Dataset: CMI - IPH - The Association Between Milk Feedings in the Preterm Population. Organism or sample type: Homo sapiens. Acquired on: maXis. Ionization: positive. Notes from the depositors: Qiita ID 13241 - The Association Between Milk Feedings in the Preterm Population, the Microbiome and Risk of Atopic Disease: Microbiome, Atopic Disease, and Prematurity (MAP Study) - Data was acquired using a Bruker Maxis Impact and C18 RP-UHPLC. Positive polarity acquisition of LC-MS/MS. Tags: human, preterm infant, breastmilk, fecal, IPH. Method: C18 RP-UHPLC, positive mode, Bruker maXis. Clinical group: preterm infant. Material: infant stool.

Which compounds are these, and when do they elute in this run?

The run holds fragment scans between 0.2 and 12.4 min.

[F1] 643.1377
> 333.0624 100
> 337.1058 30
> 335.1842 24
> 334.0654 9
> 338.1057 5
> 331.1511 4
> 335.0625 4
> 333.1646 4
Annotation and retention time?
Ion formula C24H28N8NaO8S2+; adduct and structure open. tR 3.9 min.

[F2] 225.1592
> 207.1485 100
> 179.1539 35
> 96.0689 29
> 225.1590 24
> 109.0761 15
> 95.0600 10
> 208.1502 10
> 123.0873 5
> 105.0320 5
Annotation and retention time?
Likely formula C12H20N2O2 ([M+H]+, ion C12H21N2O2+). tR 2.8 min.
Peak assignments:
- 95.0600 C5H7N2+
- 109.0761 C6H9N2+
- 179.1539 C11H19N2+ (loss of CH2O2)
- 207.1485 C12H19N2O+ (loss of H2O)
- 225.1590 C12H21N2O2+ precursor
Structure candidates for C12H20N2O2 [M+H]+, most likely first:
- 0.50 8-(1-methylimidazol-2-yl)octanoic acid, Cn1ccnc1CCCCCCCC(=O)O
- 0.50 something else

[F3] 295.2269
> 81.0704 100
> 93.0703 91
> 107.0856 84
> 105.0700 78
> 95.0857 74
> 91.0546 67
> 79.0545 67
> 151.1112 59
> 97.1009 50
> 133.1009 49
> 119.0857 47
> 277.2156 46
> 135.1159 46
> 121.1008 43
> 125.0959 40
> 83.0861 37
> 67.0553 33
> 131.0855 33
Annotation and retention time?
Ion formula C18H31O3+; adduct and structure open. tR 6.6 min.
Peak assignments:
- 79.0545 C6H7+
- 81.0704 C6H9+
- 83.0861 C6H11+
- 91.0546 C7H7+
- 93.0703 C7H9+
- 95.0857 C7H11+
- 97.1009 C7H13+
- 105.0700 C8H9+
- 107.0856 C8H11+
- 119.0857 C9H11+
- 121.1008 C9H13+
- 125.0959 C8H13O+
- 131.0855 C10H11+
- 133.1009 C10H13+
- 135.1159 C10H15+
- 151.1112 C10H15O+
- 277.2156 C18H29O2+ (loss of H2O)

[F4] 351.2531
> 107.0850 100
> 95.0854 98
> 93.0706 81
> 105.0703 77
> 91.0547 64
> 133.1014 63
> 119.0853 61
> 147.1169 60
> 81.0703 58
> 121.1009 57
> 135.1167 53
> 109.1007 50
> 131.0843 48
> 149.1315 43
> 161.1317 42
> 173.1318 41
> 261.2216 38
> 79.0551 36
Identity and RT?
Ion formula C21H35O4+; adduct and structure open. tR 6.3 min.
Peak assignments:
- 79.0551 C6H7+
- 81.0703 C6H9+
- 91.0547 C7H7+
- 93.0706 C7H9+
- 95.0854 C7H11+
- 105.0703 C8H9+
- 107.0850 C8H11+
- 109.1007 C8H13+
- 119.0853 C9H11+
- 121.1009 C9H13+
- 131.0843 C10H11+
- 133.1014 C10H13+
- 135.1167 C10H15+
- 147.1169 C11H15+
- 149.1315 C11H17+
- 161.1317 C12H17+
- 173.1318 C13H17+
- 261.2216 C18H29O+ (loss of C3H6O3)

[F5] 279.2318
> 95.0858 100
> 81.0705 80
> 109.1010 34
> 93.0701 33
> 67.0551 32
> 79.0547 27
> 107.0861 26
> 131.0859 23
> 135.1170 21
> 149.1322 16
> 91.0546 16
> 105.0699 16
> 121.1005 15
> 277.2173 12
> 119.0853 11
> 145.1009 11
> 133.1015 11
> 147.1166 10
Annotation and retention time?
Ion formula C18H31O2+; adduct and structure open. Class: Fatty Acyls. tR 6.6 min.
Peak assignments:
- 67.0551 C5H7+
- 79.0547 C6H7+
- 81.0705 C6H9+
- 91.0546 C7H7+
- 93.0701 C7H9+
- 95.0858 C7H11+
- 105.0699 C8H9+
- 107.0861 C8H11+
- 109.1010 C8H13+
- 119.0853 C9H11+
- 121.1005 C9H13+
- 131.0859 C10H11+
- 133.1015 C10H13+
- 135.1170 C10H15+
- 145.1009 C11H13+
- 147.1166 C11H15+
- 149.1322 C11H17+

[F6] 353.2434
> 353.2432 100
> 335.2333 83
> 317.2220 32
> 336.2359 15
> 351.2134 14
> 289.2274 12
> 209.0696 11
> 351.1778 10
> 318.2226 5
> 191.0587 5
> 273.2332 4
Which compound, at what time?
Likely formula C19H32N2O4 ([M+H]+, ion C19H33N2O4+). Class: Fatty Acyls. tR 3.8 min.
Peak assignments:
- 273.2332 C18H29N2+ (loss of CH4O4)
- 289.2274 C18H29N2O+ (loss of CH2O2 + H2O)
- 317.2220 C19H29N2O2+ (loss of 2 H2O)
- 335.2333 C19H31N2O3+ (loss of H2O)
- 353.2432 C19H33N2O4+ precursor

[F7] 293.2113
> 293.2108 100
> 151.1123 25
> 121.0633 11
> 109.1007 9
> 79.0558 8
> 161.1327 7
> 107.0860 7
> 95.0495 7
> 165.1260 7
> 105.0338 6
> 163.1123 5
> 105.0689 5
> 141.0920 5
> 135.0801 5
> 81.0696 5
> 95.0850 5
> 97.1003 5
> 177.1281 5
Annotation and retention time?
Ion formula C18H29O3+; adduct and structure open. tR 6.1 min.
Peak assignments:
- 81.0696 C6H9+
- 95.0495 C6H7O+
- 95.0850 C7H11+
- 97.1003 C7H13+
- 105.0338 C7H5O+
- 105.0689 C8H9+
- 107.0860 C8H11+
- 109.1007 C8H13+
- 135.0801 C9H11O+
- 151.1123 C10H15O+
- 161.1327 C12H17+
- 163.1123 C11H15O+
- 177.1281 C12H17O+
- 293.2108 C18H29O3+ precursor

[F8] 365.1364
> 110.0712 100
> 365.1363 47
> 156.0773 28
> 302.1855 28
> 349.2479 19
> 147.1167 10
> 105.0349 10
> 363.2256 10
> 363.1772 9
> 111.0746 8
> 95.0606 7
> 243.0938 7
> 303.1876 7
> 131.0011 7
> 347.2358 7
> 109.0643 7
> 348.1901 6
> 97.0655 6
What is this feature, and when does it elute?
Ion formula C20H22NaO5+; adduct and structure open. Class: Benzene and substituted derivatives. This ion alone may not settle the call. tR 4.0 min.
Peak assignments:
- 97.0655 C6H9O+
- 109.0643 C7H9O+
- 147.1167 C11H15+
- 365.1363 C20H22NaO5+ precursor

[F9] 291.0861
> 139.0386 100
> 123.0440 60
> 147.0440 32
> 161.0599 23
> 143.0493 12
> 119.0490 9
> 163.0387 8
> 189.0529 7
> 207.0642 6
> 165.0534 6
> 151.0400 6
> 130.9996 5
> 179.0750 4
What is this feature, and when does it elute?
[M+H]+, C15H14O6, Oc1cc(O)c2c(c1)OC(c1ccc(O)c(O)c1)C(O)C2, epicatechin [level 2] The isomer 3`,4,4`,5,7-Pentahydroxyflavan (Oc1cc(O)c2c(c1)OC(c1ccc(O)c(O)c1)CC2O) fits about as well. Belongs to Phenylpropanoids and polyketides / Flavonoids. tR 1.7 min.
Peak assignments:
- 119.0490 C8H7O+
- 123.0440 C7H7O2+
- 139.0386 C7H7O3+
- 143.0493 C10H7O+
- 147.0440 C9H7O2+
- 161.0599 C10H9O2+
- 163.0387 C9H7O3+
- 165.0534 C9H9O3+
- 207.0642 C11H11O4+ (loss of C4H4O2)

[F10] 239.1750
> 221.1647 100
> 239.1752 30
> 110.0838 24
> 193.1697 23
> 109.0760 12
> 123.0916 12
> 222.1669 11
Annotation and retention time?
Likely formula C13H22N2O2 ([M+H]+, ion C13H23N2O2+). tR 3.1 min.
Peak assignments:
- 109.0760 C6H9N2+
- 123.0916 C7H11N2+
- 193.1697 C12H21N2+ (loss of CH2O2)
- 221.1647 C13H21N2O+ (loss of H2O)
- 239.1752 C13H23N2O2+ precursor

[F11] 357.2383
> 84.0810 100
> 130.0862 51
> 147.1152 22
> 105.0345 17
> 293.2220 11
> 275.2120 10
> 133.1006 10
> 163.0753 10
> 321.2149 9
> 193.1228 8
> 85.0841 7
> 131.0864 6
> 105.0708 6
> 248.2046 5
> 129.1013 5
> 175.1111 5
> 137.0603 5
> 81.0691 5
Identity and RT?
Likely formula C18H32N2O5 ([M+H]+, ion C18H33N2O5+). Class: Carboxylic acids and derivatives. tR 4.2 min.
Peak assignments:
- 81.0691 C6H9+
- 84.0810 C5H10N+
- 105.0345 C7H5O+
- 105.0708 C8H9+
- 129.1013 C6H13N2O+
- 130.0862 C6H12NO2+
- 131.0864 C10H11+
- 133.1006 C10H13+
- 137.0603 C8H9O2+
- 163.0753 C10H11O2+
- 175.1111 C12H15O+
- 193.1228 C12H17O2+
- 275.2120 C17H27N2O+ (loss of CH6O4)
- 293.2220 C17H29N2O2+ (loss of CH2O2 + H2O)
- 321.2149 C18H29N2O3+ (loss of 2 H2O)

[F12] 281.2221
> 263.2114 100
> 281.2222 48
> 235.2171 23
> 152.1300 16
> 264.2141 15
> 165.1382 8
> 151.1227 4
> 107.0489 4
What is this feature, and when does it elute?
Likely formula C16H28N2O2 ([M+H]+, ion C16H29N2O2+). tR 4.1 min.
Peak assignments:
- 107.0489 C7H7O+
- 151.1227 C9H15N2+
- 165.1382 C10H17N2+
- 235.2171 C15H27N2+ (loss of CH2O2)
- 263.2114 C16H27N2O+ (loss of H2O)
- 281.2222 C16H29N2O2+ precursor
